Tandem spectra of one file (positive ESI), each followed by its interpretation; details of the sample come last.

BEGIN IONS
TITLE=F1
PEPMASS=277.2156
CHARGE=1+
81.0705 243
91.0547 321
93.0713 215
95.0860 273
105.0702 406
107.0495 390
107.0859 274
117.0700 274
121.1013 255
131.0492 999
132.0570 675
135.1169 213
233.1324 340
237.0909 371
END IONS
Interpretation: The ion is C18H29O2+. Retention time: 260 s.
Peak assignments: m/z 135.1169 C10H15+ | m/z 132.0570 C9H8O+• | m/z 131.0492 C9H7O+ | m/z 117.0700 C9H9+ | m/z 107.0859 C8H11+ | m/z 107.0495 C7H7O+ | m/z 105.0702 C8H9+ | m/z 95.0860 C7H11+ | m/z 91.0547 C7H7+ | m/z 81.0705 C6H9+

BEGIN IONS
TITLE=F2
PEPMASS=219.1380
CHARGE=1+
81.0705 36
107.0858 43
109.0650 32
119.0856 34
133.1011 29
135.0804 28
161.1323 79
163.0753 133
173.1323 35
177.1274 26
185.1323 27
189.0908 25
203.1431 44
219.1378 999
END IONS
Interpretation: The ion is C14H19O2+. Retention time: 266 s.
Peak assignments: m/z 219.1378 C14H19O2+ (precursor) | m/z 189.0908 C12H13O2+ loss of C2H6 | m/z 177.1274 C12H17O+ loss of C2H2O | m/z 173.1323 C13H17+ loss of CH2O2 | m/z 163.0753 C10H11O2+ loss of C4H8 | m/z 161.1323 C12H17+ loss of C2H2O2 | m/z 133.1011 C10H13+ loss of C4H6O2 | m/z 119.0856 C9H11+ | m/z 109.0650 C7H9O+ | m/z 107.0858 C8H11+ | m/z 81.0705 C6H9+

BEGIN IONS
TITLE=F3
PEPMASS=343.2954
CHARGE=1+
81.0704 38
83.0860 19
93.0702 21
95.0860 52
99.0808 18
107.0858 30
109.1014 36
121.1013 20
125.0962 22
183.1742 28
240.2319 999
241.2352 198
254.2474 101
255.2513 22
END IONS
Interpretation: The ion is C19H39N2O3+. Retention time: 269 s.
Peak assignments: m/z 254.2474 C16H32NO+ loss of C3H7NO2 | m/z 240.2319 C15H30NO+ | m/z 95.0860 C7H11+

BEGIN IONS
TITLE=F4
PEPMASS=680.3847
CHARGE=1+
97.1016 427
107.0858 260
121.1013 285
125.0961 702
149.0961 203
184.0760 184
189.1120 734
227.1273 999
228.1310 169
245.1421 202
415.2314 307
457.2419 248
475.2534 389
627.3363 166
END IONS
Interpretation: The ion is C32H58NO14+. Retention time: 270 s.
Peak assignments: m/z 627.3363 C32H51O12+ loss of 2 H2O + NH3 | m/z 475.2534 C23H39O10+ | m/z 457.2419 C23H37O9+ | m/z 415.2314 C21H35O8+ | m/z 245.1421 C15H19NO2+• | m/z 227.1273 C12H19O4+ | m/z 189.1120 C9H17O4+ | m/z 184.0760 C12H10NO+ | m/z 149.0961 C10H13O+ | m/z 107.0858 C8H11+ | m/z 97.1016 C7H13+

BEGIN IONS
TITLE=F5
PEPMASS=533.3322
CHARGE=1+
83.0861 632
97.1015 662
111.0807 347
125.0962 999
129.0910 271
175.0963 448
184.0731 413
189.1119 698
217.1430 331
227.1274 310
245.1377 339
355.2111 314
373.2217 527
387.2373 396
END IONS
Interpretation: Ion C27H49O10+; neutral C27H48O10, RDBE 4; structure open. Retention time: 272 s.
Peak assignments: m/z 387.2373 C20H35O7+ | m/z 373.2217 C19H33O7+ | m/z 355.2111 C19H31O6+ | m/z 245.1377 C12H21O5+ | m/z 227.1274 C12H19O4+ | m/z 217.1430 C11H21O4+ | m/z 189.1119 C9H17O4+ | m/z 184.0731 C9H12O4+• | m/z 175.0963 C8H15O4+ | m/z 129.0910 C7H13O2+ | m/z 111.0807 C7H11O+ | m/z 97.1015 C7H13+ | m/z 83.0861 C6H11+

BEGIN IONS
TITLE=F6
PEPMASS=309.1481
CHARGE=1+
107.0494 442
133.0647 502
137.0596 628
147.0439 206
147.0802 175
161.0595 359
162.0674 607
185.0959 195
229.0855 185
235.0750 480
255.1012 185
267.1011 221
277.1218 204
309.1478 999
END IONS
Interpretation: The ion is C20H21O3+. Retention time: 272 s.
Peak assignments: m/z 309.1478 C20H21O3+ (precursor) | m/z 277.1218 C19H17O2+ loss of CH4O | m/z 267.1011 C17H15O3+ loss of C3H6 | m/z 255.1012 C16H15O3+ loss of C4H6 | m/z 235.0750 C16H11O2+ loss of C4H10O | m/z 229.0855 C14H13O3+ loss of C6H8 | m/z 185.0959 C13H13O+ | m/z 162.0674 C10H10O2+• | m/z 161.0595 C10H9O2+ | m/z 147.0802 C10H11O+ | m/z 147.0439 C9H7O2+ | m/z 137.0596 C8H9O2+ | m/z 133.0647 C9H9O+ | m/z 107.0494 C7H7O+

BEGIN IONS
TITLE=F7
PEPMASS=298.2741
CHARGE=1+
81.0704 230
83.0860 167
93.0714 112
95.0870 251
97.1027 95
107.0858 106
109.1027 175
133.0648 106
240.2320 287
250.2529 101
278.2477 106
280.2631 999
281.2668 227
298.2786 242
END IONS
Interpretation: The ion is C18H36NO2+. Retention time: 274 s.
Peak assignments: m/z 280.2631 C18H34NO+ loss of H2O | m/z 250.2529 C17H32N+ loss of CH4O2 | m/z 240.2320 C15H30NO+ loss of C3H6O | m/z 107.0858 C8H11+ | m/z 83.0860 C6H11+ | m/z 81.0704 C6H9+

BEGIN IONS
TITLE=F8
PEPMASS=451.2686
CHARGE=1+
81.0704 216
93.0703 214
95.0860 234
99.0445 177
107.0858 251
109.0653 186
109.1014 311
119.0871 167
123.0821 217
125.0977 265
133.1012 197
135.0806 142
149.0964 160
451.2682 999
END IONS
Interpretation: The ion is C25H39O7+. Retention time: 275 s.
Peak assignments: m/z 451.2682 C25H39O7+ (precursor) | m/z 149.0964 C10H13O+ | m/z 133.1012 C10H13+ | m/z 109.1014 C8H13+ | m/z 109.0653 C7H9O+ | m/z 107.0858 C8H11+ | m/z 99.0445 C5H7O2+ | m/z 95.0860 C7H11+ | m/z 93.0703 C7H9+ | m/z 81.0704 C6H9+

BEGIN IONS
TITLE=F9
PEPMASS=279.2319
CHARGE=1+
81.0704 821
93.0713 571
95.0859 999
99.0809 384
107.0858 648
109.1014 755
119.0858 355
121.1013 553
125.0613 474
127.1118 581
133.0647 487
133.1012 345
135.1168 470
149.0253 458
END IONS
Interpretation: [M+H]+ of C18H30O2. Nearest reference: FA 18:3; the fit is partial. The chain is known only by its carbons and double bonds. Retention time: 277 s.
Peak assignments: m/z 135.1168 C10H15+ | m/z 133.1012 C10H13+ | m/z 119.0858 C9H11+ | m/z 109.1014 C8H13+ | m/z 107.0858 C8H11+ | m/z 99.0809 C6H11O+ | m/z 95.0859 C7H11+ | m/z 81.0704 C6H9+

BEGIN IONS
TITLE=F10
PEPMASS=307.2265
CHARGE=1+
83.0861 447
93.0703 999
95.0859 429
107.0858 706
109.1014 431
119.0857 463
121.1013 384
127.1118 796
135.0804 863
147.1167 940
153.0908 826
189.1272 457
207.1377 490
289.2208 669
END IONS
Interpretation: C19H31O3+; most likely C19H30O3 as [M+H]+. No structure assigned. Retention time: 279 s.
Peak assignments: m/z 207.1377 C13H19O2+ | m/z 189.1272 C13H17O+ | m/z 153.0908 C9H13O2+ | m/z 147.1167 C11H15+ | m/z 127.1118 C8H15O+ | m/z 119.0857 C9H11+ | m/z 109.1014 C8H13+ | m/z 107.0858 C8H11+ | m/z 95.0859 C7H11+ | m/z 93.0703 C7H9+ | m/z 83.0861 C6H11+

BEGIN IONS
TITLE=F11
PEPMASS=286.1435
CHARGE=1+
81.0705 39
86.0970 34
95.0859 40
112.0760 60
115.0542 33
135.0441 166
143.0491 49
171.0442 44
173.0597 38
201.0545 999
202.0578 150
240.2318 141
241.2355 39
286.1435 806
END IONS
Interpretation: C17H19NO3, [M+H]+: Piperine or an isomer (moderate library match). O=C(C=CC=Cc1ccc2c(c1)OCO2)N1CCCCC1. (Alkaloids and derivatives). Retention time: 282 s.
Peak assignments: m/z 286.1435 C17H20NO3+ (precursor) | m/z 201.0545 C12H9O3+ loss of C5H11N | m/z 173.0597 C11H9O2+ | m/z 171.0442 C11H7O2+ | m/z 143.0491 C10H7O+ | m/z 135.0441 C8H7O2+ | m/z 115.0542 C9H7+ | m/z 112.0760 C6H10NO+ | m/z 86.0970 C5H12N+

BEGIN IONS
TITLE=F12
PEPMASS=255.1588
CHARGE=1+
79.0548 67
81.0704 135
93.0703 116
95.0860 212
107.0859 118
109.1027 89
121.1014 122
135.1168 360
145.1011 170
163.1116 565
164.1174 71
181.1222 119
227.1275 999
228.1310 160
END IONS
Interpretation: C14H23O4+; most likely C14H22O4 as [M+H]+. No structure assigned. Retention time: 282 s.
Peak assignments: m/z 227.1275 C12H19O4+ loss of C2H4 | m/z 181.1222 C11H17O2+ loss of C3H6O2 | m/z 163.1116 C11H15O+ loss of C3H8O3 | m/z 145.1011 C11H13+ | m/z 135.1168 C10H15+ | m/z 107.0859 C8H11+ | m/z 95.0860 C7H11+ | m/z 93.0703 C7H9+ | m/z 81.0704 C6H9+ | m/z 79.0548 C6H7+

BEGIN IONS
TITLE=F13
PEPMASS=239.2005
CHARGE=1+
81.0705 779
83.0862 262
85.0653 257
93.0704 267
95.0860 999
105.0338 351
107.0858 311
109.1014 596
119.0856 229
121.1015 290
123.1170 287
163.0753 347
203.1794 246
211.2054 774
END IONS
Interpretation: The ion is C15H27O2+. Retention time: 282 s.
Peak assignments: m/z 211.2054 C14H27O+ loss of CO | m/z 203.1794 C15H23+ loss of 2 H2O | m/z 123.1170 C9H15+ | m/z 119.0856 C9H11+ | m/z 109.1014 C8H13+ | m/z 107.0858 C8H11+ | m/z 95.0860 C7H11+ | m/z 93.0704 C7H9+ | m/z 85.0653 C5H9O+ | m/z 83.0862 C6H11+ | m/z 81.0705 C6H9+

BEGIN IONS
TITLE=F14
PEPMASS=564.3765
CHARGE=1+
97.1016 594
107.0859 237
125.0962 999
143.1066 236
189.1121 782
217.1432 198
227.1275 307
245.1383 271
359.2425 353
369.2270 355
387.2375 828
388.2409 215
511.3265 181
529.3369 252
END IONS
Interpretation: C28H54NO10+; most likely C28H50O10 as [M+NH4]+. No structure assigned. Retention time: 283 s.
Peak assignments: m/z 529.3369 C28H49O9+ loss of H2O + NH3 | m/z 511.3265 C28H47O8+ loss of 2 H2O + NH3 | m/z 387.2375 C20H35O7+ | m/z 359.2425 C19H35O6+ | m/z 245.1383 C12H21O5+ | m/z 227.1275 C12H19O4+ | m/z 217.1432 C11H21O4+ | m/z 189.1121 C9H17O4+ | m/z 143.1066 C8H15O2+ | m/z 107.0859 C8H11+ | m/z 97.1016 C7H13+

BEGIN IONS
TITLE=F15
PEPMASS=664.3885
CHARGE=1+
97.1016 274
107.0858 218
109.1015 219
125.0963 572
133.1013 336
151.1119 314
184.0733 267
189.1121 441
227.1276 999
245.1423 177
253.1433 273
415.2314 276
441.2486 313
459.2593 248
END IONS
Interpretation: C32H58NO13+; most likely C32H54O13 as [M+NH4]+. No structure assigned. Retention time: 285 s.
Peak assignments: m/z 459.2593 C23H39O9+ | m/z 441.2486 C23H37O8+ | m/z 415.2314 C21H35O8+ | m/z 253.1433 C14H21O4+ | m/z 245.1423 C15H19NO2+• | m/z 227.1276 C12H19O4+ | m/z 189.1121 C9H17O4+ | m/z 184.0733 C9H12O4+• | m/z 151.1119 C10H15O+ | m/z 133.1013 C10H13+ | m/z 109.1015 C8H13+ | m/z 107.0858 C8H11+ | m/z 97.1016 C7H13+

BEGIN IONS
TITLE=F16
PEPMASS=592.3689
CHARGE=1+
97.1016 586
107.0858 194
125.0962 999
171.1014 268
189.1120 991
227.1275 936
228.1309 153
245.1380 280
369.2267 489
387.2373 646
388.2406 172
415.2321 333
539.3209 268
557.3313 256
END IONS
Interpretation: C29H54NO11+; most likely C29H50O11 as [M+NH4]+. No structure assigned. Retention time: 289 s.
Peak assignments: m/z 557.3313 C29H49O10+ loss of H2O + NH3 | m/z 539.3209 C29H47O9+ loss of 2 H2O + NH3 | m/z 415.2321 C21H35O8+ | m/z 387.2373 C20H35O7+ | m/z 369.2267 C20H33O6+ | m/z 245.1380 C12H21O5+ | m/z 227.1275 C12H19O4+ | m/z 189.1120 C9H17O4+ | m/z 171.1014 C9H15O3+ | m/z 107.0858 C8H11+ | m/z 97.1016 C7H13+

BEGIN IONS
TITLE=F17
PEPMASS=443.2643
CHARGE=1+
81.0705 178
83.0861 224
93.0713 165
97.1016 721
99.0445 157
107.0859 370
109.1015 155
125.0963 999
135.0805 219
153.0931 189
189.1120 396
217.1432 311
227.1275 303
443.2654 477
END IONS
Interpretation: The ion is C23H39O8+. Retention time: 291 s.
Peak assignments: m/z 443.2654 C23H39O8+ (precursor) | m/z 227.1275 C12H19O4+ | m/z 217.1432 C11H21O4+ | m/z 189.1120 C9H17O4+ | m/z 109.1015 C8H13+ | m/z 107.0859 C8H11+ | m/z 99.0445 C5H7O2+ | m/z 97.1016 C7H13+ | m/z 83.0861 C6H11+ | m/z 81.0705 C6H9+

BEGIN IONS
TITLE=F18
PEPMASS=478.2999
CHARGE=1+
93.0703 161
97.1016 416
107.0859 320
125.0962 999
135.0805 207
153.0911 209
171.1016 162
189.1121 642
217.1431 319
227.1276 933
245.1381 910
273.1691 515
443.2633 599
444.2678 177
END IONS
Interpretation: C23H44NO9+; most likely C23H40O9 as [M+NH4]+. No structure assigned. Class: Glycerolipids. Retention time: 292 s.
Structure candidates for C23H40O9 [M+NH4]+, most likely first: CCOC(=O)CCCCCCCC(=O)OCC(O)COC(=O)CCCCCCCC(=O)O (in silico) 8% | CCOC(=O)CCCCCCCC(=O)OCC(CO)OC(=O)CCCCCCCC(=O)O (in silico) 6% | CCOC(=O)CCCCCCCC(=O)OC(CO)COC(=O)CCCCCCCC(=O)O (in silico) 3% | something else 83%
Peak assignments: m/z 443.2633 C23H39O8+ loss of H2O + NH3 | m/z 273.1691 C14H25O5+ | m/z 245.1381 C12H21O5+ | m/z 227.1276 C12H19O4+ | m/z 217.1431 C11H21O4+ | m/z 189.1121 C9H17O4+ | m/z 171.1016 C9H15O3+ | m/z 153.0911 C9H13O2+ | m/z 107.0859 C8H11+ | m/z 97.1016 C7H13+ | m/z 93.0703 C7H9+

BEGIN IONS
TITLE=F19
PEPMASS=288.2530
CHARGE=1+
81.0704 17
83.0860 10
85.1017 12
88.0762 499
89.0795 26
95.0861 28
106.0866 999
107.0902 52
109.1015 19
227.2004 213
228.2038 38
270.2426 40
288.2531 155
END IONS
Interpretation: Level 2: Lauryl diethanolamide | C16H33NO3 | [M+H]+ | C(CCCCC)CCCCCC(=O)N(CCO)CCO The spectrum does not place double bonds or branches. (Lipids and lipid-like molecules > Fatty Acyls). Retention time: 292 s.
Peak assignments: m/z 288.2531 C16H34NO3+ (precursor) | m/z 270.2426 C16H32NO2+ loss of H2O | m/z 227.2004 C14H27O2+ loss of C2H7NO | m/z 109.1015 C8H13+ | m/z 106.0866 C4H12NO2+ | m/z 95.0861 C7H11+ | m/z 88.0762 C4H10NO+ | m/z 85.1017 C6H13+ | m/z 83.0860 C6H11+ | m/z 81.0704 C6H9+

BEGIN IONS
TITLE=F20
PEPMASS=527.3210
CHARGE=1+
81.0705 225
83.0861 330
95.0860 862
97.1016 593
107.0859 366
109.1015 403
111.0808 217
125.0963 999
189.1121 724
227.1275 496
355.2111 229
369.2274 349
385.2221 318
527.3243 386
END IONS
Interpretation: The ion is best explained as C28H47O9+. Retention time: 295 s.
Peak assignments: m/z 527.3243 C28H47O9+ (precursor) | m/z 385.2221 C20H33O7+ | m/z 369.2274 C20H33O6+ | m/z 355.2111 C19H31O6+ | m/z 227.1275 C12H19O4+ | m/z 189.1121 C9H17O4+ | m/z 111.0808 C7H11O+ | m/z 109.1015 C8H13+ | m/z 107.0859 C8H11+ | m/z 97.1016 C7H13+ | m/z 95.0860 C7H11+ | m/z 83.0861 C6H11+ | m/z 81.0705 C6H9+

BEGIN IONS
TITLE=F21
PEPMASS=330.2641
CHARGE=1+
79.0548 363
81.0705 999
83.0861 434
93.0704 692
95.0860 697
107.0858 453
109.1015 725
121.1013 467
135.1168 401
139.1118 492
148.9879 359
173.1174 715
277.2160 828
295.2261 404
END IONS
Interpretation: C18H36NO4+; most likely C18H32O4 as [M+NH4]+. No structure assigned. Retention time: 295 s.
Peak assignments: m/z 295.2261 C18H31O3+ loss of H2O + NH3 | m/z 277.2160 C18H29O2+ loss of 2 H2O + NH3 | m/z 173.1174 C9H17O3+ | m/z 139.1118 C9H15O+ | m/z 135.1168 C10H15+ | m/z 109.1015 C8H13+ | m/z 107.0858 C8H11+ | m/z 95.0860 C7H11+ | m/z 93.0704 C7H9+ | m/z 83.0861 C6H11+ | m/z 81.0705 C6H9+ | m/z 79.0548 C6H7+

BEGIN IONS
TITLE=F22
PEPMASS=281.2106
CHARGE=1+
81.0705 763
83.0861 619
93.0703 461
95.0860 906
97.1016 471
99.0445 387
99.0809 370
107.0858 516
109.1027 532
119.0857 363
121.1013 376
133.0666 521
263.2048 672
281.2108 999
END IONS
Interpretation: The ion is C17H29O3+. Retention time: 300 s.
Peak assignments: m/z 281.2108 C17H29O3+ (precursor) | m/z 119.0857 C9H11+ | m/z 107.0858 C8H11+ | m/z 99.0809 C6H11O+ | m/z 99.0445 C5H7O2+ | m/z 97.1016 C7H13+ | m/z 95.0860 C7H11+ | m/z 93.0703 C7H9+ | m/z 83.0861 C6H11+ | m/z 81.0705 C6H9+

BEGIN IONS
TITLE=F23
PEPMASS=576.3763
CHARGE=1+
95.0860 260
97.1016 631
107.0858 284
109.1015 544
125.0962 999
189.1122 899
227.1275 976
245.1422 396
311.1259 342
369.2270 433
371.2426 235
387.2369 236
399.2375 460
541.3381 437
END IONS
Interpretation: The ion is C29H54NO10+. Retention time: 300 s.
Peak assignments: m/z 541.3381 C29H49O9+ loss of H2O + NH3 | m/z 399.2375 C21H35O7+ | m/z 387.2369 C20H35O7+ | m/z 371.2426 C20H35O6+ | m/z 369.2270 C20H33O6+ | m/z 245.1422 C15H19NO2+• | m/z 227.1275 C12H19O4+ | m/z 189.1122 C9H17O4+ | m/z 109.1015 C8H13+ | m/z 107.0858 C8H11+ | m/z 97.1016 C7H13+ | m/z 95.0860 C7H11+

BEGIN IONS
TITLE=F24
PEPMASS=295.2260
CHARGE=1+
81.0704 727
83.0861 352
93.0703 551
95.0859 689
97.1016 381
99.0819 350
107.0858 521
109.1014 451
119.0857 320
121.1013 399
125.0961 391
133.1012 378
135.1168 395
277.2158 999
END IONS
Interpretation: The ion is C18H31O3+. Retention time: 300 s.
Peak assignments: m/z 277.2158 C18H29O2+ loss of H2O | m/z 135.1168 C10H15+ | m/z 133.1012 C10H13+ | m/z 119.0857 C9H11+ | m/z 109.1014 C8H13+ | m/z 107.0858 C8H11+ | m/z 97.1016 C7H13+ | m/z 95.0859 C7H11+ | m/z 93.0703 C7H9+ | m/z 83.0861 C6H11+ | m/z 81.0704 C6H9+

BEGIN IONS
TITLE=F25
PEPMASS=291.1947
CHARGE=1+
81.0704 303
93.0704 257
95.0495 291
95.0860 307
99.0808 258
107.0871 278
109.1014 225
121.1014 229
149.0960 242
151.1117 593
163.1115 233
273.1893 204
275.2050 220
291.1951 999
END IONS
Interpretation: The ion is C18H27O3+. Retention time: 302 s.
Peak assignments: m/z 291.1951 C18H27O3+ (precursor) | m/z 163.1115 C11H15O+ | m/z 151.1117 C10H15O+ | m/z 149.0960 C10H13O+ | m/z 109.1014 C8H13+ | m/z 99.0808 C6H11O+ | m/z 95.0860 C7H11+ | m/z 95.0495 C6H7O+ | m/z 93.0704 C7H9+ | m/z 81.0704 C6H9+

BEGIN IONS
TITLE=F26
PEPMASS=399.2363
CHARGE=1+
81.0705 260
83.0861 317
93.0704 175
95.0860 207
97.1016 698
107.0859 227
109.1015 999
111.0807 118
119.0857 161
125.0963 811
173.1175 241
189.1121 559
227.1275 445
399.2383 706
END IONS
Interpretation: The ion is C21H35O7+. May be an in-source fragment. Retention time: 305 s.
Peak assignments: m/z 399.2383 C21H35O7+ (precursor) | m/z 227.1275 C12H19O4+ | m/z 189.1121 C9H17O4+ | m/z 173.1175 C9H17O3+ | m/z 119.0857 C9H11+ | m/z 111.0807 C7H11O+ | m/z 109.1015 C8H13+ | m/z 107.0859 C8H11+ | m/z 97.1016 C7H13+ | m/z 95.0860 C7H11+ | m/z 93.0704 C7H9+ | m/z 83.0861 C6H11+ | m/z 81.0705 C6H9+

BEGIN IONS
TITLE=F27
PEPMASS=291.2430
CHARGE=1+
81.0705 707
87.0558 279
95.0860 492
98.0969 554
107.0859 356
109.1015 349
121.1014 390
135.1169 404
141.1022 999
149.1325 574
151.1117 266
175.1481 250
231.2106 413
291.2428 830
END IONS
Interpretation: Ion formula probably C18H31N2O+. Retention time: 309 s.
Peak assignments: m/z 291.2428 C18H31N2O+ (precursor) | m/z 231.2106 C17H27+ loss of CH4N2O | m/z 175.1481 C13H19+ | m/z 151.1117 C10H15O+ | m/z 149.1325 C11H17+ | m/z 141.1022 C7H13N2O+ | m/z 135.1169 C10H15+ | m/z 109.1015 C8H13+ | m/z 107.0859 C8H11+ | m/z 98.0969 C6H12N+ | m/z 95.0860 C7H11+ | m/z 87.0558 C3H7N2O+ | m/z 81.0705 C6H9+

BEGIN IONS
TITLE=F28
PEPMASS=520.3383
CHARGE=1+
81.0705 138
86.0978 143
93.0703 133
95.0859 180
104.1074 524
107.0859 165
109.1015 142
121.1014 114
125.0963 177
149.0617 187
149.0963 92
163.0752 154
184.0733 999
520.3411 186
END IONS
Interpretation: LPC 18:2, C26H50NO7P, [M+H]+; lysophosphatidylcholine by its class-specific fragments. Retention time: 309 s.
Peak assignments: m/z 520.3411 C26H51NO7P+ (precursor) | m/z 184.0733 C5H15NO4P+ | m/z 163.0752 C10H11O2+ | m/z 149.0963 C10H13O+ | m/z 109.1015 C8H13+ | m/z 107.0859 C8H11+ | m/z 104.1074 C5H14NO+ | m/z 95.0859 C7H11+ | m/z 93.0703 C7H9+ | m/z 81.0705 C6H9+

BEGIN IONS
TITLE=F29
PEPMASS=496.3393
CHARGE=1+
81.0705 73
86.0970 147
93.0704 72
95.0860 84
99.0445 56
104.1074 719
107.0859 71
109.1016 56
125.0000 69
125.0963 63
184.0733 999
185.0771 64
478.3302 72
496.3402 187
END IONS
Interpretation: Level 3: LPC 16:0 | C24H50NO7P | [M+H]+. Branching and the place of the chain on the backbone are not determined. Retention time: 311 s.
Peak assignments: m/z 496.3402 C24H51NO7P+ (precursor) | m/z 478.3302 C24H49NO6P+ loss of H2O | m/z 184.0733 C5H15NO4P+ | m/z 125.0000 C2H6O4P+ | m/z 109.1016 C8H13+ | m/z 107.0859 C8H11+ | m/z 104.1074 C5H14NO+ | m/z 99.0445 C5H7O2+ | m/z 95.0860 C7H11+ | m/z 93.0704 C7H9+ | m/z 86.0970 C5H12N+ | m/z 81.0705 C6H9+

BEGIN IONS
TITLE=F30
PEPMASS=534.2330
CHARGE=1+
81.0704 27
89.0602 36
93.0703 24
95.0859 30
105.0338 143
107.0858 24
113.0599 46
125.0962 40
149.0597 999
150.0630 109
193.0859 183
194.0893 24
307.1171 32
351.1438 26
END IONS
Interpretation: C27H36NO10+; most likely C27H32O10 as [M+NH4]+. No structure assigned. Class: Benzene and substituted derivatives. Retention time: 312 s.
Structure candidates for C27H32O10 [M+NH4]+, most likely first: O=C(CCCC(=O)OCCOCCOC(=O)c1ccccc1)OCCOCCOC(=O)c1ccccc1 (in silico) 17% | CC(CC(=O)OCCOCCOC(=O)c1ccccc1)C(=O)OCCOCCOC(=O)c1ccccc1 (in silico) 3% | something else 80%
Peak assignments: m/z 193.0859 C11H13O3+ | m/z 149.0597 C9H9O2+ | m/z 113.0599 C6H9O2+ | m/z 105.0338 C7H5O+

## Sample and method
Organism or sample type: Homo sapiens
Acquired on: Q Exactive
Preparation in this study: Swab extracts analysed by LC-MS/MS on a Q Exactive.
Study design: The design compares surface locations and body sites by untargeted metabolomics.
Sample: area: right; material: skin swab
Title: MS Human habitat Group 3
